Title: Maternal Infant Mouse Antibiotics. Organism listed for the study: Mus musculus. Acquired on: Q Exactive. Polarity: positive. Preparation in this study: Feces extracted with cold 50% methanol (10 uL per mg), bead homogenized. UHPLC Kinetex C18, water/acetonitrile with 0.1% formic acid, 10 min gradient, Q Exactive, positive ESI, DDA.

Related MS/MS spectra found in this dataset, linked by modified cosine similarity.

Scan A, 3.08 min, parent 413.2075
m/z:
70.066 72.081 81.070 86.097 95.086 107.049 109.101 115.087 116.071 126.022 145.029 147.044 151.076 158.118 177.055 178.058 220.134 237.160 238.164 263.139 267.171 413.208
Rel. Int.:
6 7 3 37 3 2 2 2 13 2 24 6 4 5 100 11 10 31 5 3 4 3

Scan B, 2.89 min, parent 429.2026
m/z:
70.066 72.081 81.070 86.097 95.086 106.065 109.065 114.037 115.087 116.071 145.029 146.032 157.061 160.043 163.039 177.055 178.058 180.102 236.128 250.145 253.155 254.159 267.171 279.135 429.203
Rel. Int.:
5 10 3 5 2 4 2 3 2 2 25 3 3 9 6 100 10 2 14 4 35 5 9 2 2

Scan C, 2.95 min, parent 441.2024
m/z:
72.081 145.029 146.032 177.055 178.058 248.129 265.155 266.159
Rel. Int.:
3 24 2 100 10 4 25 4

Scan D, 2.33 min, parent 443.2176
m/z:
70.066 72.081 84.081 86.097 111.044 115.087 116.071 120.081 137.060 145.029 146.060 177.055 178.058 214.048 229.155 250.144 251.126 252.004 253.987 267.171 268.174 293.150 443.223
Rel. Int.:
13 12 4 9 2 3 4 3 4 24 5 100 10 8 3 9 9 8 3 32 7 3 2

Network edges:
C vs B: delta m/z 12.000, +C
C vs A: delta m/z 27.995, +CO
D vs C: delta m/z 2.015, +H2

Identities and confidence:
C: [M+H]+, C24H28N2O6, COc1cc(C=CC(=O)NCCCCNC(=O)C=Cc2ccc(O)c(OC)c2)ccc1O, Diferuloyl putrescine [level 2]. Class: Phenols.
B: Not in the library, but it fragments like Diferuloyl putrescine (COc1cc(C=CC(=O)NCCCCNC(=O)C=Cc2ccc(O)c(OC)c2)ccc1O) offset by -12.0000 = -C. So [M+H]+ of C23H28N2O6. The scaffold is a hypothesis.
A: Ion C23H29N2O5+, likely [M+H]+ of C23H28N2O5; structure open. Likely class: Cinnamic acids and derivatives.
D: Ion formula C24H31N2O6+; adduct and structure open. Likely class: Cinnamic acids and derivatives.
